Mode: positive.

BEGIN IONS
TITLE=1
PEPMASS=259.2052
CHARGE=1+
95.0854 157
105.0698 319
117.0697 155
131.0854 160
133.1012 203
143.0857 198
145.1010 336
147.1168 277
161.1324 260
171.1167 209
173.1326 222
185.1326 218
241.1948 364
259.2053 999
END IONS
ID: Composition C18H27O+; not identified further. RT = 4.4 min

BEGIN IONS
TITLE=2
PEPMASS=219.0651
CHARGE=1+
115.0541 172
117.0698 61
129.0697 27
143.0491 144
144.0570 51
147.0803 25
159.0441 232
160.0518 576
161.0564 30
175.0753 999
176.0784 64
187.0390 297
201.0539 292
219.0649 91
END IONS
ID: Composition C12H11O4+; not identified further. RT = 3.9 min

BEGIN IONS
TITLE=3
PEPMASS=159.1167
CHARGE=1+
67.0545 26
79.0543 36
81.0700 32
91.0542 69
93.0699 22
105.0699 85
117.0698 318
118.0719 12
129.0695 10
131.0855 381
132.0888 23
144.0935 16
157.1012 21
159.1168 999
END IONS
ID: Composition C12H15+; not identified further. RT = 4.4 min

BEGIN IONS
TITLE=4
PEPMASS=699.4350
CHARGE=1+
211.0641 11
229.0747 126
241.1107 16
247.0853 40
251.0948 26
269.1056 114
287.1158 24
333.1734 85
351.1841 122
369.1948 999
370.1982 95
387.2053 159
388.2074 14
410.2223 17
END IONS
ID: Unknown. RT = 4.4 min

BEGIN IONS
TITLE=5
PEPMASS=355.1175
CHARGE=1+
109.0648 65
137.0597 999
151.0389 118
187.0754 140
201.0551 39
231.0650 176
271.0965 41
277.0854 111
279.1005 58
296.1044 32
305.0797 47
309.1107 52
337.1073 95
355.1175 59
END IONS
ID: Composition C20H19O6+; not identified further. RT = 4.0 min

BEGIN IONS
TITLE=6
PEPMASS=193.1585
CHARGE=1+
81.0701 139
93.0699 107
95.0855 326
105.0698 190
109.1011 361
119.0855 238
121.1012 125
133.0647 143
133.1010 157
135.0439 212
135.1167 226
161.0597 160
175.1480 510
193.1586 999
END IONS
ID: Composition C13H21O+; not identified further. RT = 3.9 min

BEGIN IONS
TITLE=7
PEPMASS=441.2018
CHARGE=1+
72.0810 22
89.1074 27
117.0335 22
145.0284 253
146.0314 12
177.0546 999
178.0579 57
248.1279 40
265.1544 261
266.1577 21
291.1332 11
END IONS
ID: Diferuloyl putrescine, C24H28N2O6, [M+H]+, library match (level 2). SMILES COc1cc(C=CC(=O)NCCCCNC(=O)C=Cc2ccc(O)c(OC)c2)ccc1O. Class: Phenols. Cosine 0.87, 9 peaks. RT = 3.7 min

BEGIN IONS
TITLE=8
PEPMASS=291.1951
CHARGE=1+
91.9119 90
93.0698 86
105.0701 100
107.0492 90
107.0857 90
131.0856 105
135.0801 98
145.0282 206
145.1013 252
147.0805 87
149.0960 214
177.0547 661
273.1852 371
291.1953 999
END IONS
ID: Composition C18H27O3+; not identified further. RT = 3.6 min

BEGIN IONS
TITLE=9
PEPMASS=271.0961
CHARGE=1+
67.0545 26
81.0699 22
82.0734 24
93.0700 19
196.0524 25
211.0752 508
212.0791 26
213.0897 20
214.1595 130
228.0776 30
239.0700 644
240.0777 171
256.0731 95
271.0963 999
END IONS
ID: C16H15O4+; most likely C16H14O4 as [M+H]+. No structure assigned. RT = 3.9 min.
Possible structures for C16H14O4 [M+H]+ (probability): COc1cc(O)c2c(ccc3cc(OC)c(O)cc32)c1 (in silico): 7% | 3,5-dimethoxy-2,7-phenanthrenediol, COc1cc2c(ccc3cc(O)cc(OC)c32)cc1O: 6% | COc1cc(O)c2c(ccc3cc(O)c(OC)cc32)c1 (in silico): 3% | other: 84%

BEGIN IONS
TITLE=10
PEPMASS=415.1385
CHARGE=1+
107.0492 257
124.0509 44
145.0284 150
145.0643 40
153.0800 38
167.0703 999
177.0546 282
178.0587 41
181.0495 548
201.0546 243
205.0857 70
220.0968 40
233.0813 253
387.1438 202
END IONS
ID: Composition C22H23O8+; not identified further. RT = 4.2 min.
Possible structures for C22H22O8 [M+H]+ (probability): COc1cc(C=C(C=O)C(C=O)=Cc2cc(OC)c(O)c(OC)c2)cc(OC)c1O: 25% | other: 75%

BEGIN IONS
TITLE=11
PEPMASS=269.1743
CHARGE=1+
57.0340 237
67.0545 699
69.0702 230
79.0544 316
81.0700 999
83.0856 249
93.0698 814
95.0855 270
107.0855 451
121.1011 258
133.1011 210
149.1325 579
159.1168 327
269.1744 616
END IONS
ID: Composition C15H25O4+; not identified further. RT = 4.2 min

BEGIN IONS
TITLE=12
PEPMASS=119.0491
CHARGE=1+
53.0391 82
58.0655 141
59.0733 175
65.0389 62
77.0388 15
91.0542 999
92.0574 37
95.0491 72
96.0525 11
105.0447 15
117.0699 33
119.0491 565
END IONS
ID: Composition C8H7O+; not identified further. RT = 4.4 min.
Possible structures (probability): Phenylacetic acid, O=C(O)Cc1ccccc1 as [M+H-H2O]+: 18% | Benzofuran, c1ccc2occc2c1 as [M+H]+: 7% | 2-[(E)-but-1-en-3-ynyl]furan, C#CC=Cc1ccco1 as [M+H]+: 4% | other: 71%

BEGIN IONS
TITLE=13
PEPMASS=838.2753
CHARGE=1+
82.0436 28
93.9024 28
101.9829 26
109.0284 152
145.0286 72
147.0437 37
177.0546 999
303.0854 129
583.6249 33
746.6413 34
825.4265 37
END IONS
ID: Smiglaside C (Not validated), COc1cc(C=CC(=O)OCC2OC(CO)(OC3OC(COC(C)=O)C(OC(C)=O)C(O)C3OC(C)=O)C(OC(=O)C=Cc3ccc(O)c(OC)c3)C2O)ccc1O or a close isomer (C38H44O20, [M+NH4]+). Likely class: Carboxylic acids and derivatives. RT = 4.3 min.
Possible structures for C38H44O20 [M+NH4]+ (probability): Smiglaside C (Not validated), COc1cc(C=CC(=O)OCC2OC(CO)(OC3OC(COC(C)=O)C(OC(C)=O)C(O)C3OC(C)=O)C(OC(=O)C=Cc3ccc(O)c(OC)c3)C2O)ccc1O: 35% | COc1cc(C=CC(=O)OCC2OC(COC(C)=O)(OC3OC(COC(C)=O)C(O)C(O)C3O)C(OC(=O)C=Cc3ccc(O)c(OC)c3)C2OC(C)=O)ccc1O: 3% | other: 62%

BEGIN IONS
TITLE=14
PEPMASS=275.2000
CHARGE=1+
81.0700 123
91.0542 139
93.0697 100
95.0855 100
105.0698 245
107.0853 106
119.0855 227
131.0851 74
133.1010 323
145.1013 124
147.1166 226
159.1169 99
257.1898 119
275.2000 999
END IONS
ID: Composition C18H27O2+; not identified further. Likely class: Fatty Acyls. RT = 4.2 min

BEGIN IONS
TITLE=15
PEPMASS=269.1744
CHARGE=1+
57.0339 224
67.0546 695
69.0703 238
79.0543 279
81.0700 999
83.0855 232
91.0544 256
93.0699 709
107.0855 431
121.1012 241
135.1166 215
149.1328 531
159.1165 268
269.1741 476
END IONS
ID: Composition C15H25O4+; not identified further. RT = 3.7 min

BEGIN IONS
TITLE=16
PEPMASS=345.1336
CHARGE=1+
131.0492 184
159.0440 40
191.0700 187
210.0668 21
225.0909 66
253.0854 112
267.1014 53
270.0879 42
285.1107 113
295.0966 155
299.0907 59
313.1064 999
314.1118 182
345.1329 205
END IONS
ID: Composition C19H21O6+; not identified further. RT = 4.1 min

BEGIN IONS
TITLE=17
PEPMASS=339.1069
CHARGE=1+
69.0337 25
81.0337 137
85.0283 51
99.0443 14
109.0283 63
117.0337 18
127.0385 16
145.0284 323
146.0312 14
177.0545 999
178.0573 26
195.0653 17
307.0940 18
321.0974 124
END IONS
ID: Composition C16H19O8+; not identified further. Likely class: Cinnamic acids and derivatives. RT = 4.1 min

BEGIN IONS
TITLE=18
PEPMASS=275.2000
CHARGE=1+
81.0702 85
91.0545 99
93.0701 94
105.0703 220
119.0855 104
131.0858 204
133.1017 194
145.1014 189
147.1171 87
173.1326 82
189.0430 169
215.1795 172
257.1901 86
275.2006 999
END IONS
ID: Composition C18H27O2+; not identified further. Likely class: Fatty Acyls. RT = 3.7 min

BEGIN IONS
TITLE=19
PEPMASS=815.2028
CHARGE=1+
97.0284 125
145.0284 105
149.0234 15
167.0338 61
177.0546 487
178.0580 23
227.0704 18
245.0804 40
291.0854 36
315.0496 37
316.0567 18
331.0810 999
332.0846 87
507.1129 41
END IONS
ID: COc1cc(-c2cc(=O)c3c(O)cc(OC4OC(C(=O)O)C(O)C(O)C4OC4OC(COC(=O)C=Cc5ccc(O)cc5)C(O)C(O)C4O)cc3o2)cc(OC)c1O or a close isomer (C38H38O20, [M+H]+). Likely class: Flavonoids. RT = 3.6 min

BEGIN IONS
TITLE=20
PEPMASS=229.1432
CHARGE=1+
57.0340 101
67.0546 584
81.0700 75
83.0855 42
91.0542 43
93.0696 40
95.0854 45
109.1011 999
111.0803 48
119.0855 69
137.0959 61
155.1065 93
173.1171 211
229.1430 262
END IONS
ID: C12H21O4+; most likely C12H20O4 as [M+H]+. No structure assigned. RT = 4.2 min

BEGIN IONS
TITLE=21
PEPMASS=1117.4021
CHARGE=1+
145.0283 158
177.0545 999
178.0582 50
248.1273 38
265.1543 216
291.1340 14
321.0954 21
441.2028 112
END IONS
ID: No annotation. RT = 4.1 min

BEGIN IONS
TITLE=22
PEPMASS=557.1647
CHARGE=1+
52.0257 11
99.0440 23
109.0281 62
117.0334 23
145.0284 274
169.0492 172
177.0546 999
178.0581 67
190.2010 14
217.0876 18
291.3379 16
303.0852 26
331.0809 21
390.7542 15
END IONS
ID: Composition C28H29O12+; not identified further. Likely class: Cinnamic acids and derivatives. RT = 4.2 min

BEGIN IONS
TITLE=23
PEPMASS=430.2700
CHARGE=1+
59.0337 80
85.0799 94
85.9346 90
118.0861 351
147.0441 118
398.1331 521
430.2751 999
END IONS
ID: Not annotated. RT = 4.2 min

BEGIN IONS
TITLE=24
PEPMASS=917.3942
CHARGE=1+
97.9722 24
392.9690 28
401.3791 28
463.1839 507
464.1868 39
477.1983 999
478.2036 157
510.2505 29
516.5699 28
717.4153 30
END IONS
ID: No confident match or formula. RT = 4.0 min

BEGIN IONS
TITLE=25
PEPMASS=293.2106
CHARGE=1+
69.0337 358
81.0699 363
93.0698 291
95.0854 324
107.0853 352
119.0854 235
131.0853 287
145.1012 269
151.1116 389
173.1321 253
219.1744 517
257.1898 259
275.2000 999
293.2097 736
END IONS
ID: Composition C18H29O3+; not identified further. RT = 4.1 min

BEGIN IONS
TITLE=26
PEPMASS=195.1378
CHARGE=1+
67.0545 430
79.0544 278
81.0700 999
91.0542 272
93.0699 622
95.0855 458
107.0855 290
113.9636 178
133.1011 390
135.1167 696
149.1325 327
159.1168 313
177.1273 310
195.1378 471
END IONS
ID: Composition C12H19O2+; not identified further. RT = 4.4 min

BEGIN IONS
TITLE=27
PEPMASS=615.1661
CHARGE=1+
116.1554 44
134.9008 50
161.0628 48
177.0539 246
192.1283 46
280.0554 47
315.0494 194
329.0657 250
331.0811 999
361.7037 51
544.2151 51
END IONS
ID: Unassigned. RT = 4.2 min

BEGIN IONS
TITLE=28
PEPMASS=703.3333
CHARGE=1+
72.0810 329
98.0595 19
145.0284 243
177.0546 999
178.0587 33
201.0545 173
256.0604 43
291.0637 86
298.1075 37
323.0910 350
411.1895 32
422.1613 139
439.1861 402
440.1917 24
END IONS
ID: C38H47N4O9+; most likely C38H46N4O9 as [M+H]+. No structure assigned. RT = 4.1 min

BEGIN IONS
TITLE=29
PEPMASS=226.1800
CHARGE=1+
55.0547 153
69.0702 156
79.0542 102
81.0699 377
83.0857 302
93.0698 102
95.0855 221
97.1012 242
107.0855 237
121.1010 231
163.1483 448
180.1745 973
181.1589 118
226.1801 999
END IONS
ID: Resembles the [M+H-H2O]+ spectrum of FA 13:1;O2 (m/z 227.1642); the precursor differs by +HN -O. That gives C13H24NO2+. Suggests O replaced by NH (such as acid to amide). Treat the relationship as a lead only. RT = 4.3 min

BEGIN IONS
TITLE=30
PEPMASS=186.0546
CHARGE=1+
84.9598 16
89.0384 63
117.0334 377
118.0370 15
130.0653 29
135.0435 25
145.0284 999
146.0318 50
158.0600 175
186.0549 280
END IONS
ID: Composition C11H8NO2+; not identified further. RT = 3.8 min

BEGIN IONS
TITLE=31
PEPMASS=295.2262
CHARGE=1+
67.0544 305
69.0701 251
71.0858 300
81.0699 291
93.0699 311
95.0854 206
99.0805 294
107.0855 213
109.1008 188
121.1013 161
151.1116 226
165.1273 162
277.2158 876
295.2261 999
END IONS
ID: C18H31O3+; most likely C18H30O3 as [M+H]+. No structure assigned. RT = 4.1 min

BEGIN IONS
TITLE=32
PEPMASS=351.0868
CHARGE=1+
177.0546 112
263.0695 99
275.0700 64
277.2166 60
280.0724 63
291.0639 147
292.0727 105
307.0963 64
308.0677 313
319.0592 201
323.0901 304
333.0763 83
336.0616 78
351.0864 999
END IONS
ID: Composition C20H15O6+; not identified further. RT = 3.6 min

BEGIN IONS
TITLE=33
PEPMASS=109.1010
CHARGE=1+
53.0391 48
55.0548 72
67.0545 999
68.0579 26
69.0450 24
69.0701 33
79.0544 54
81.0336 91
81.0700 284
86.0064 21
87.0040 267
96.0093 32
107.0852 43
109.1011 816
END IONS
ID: Composition C8H13+; not identified further. RT = 4.2 min

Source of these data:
Source given for the study: C57BL/6N
Acquired on: Q Exactive
Study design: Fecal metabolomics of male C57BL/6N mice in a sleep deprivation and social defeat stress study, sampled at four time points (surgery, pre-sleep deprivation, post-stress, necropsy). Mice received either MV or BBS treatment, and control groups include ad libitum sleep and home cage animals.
Material: rodent bedding
Time: surgery
Method: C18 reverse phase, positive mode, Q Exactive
Extract: methanol-water (1:1)
Latitude and longitude as deposited: 42.06 N, 87.67 W
Project: ONR Primary - Stool
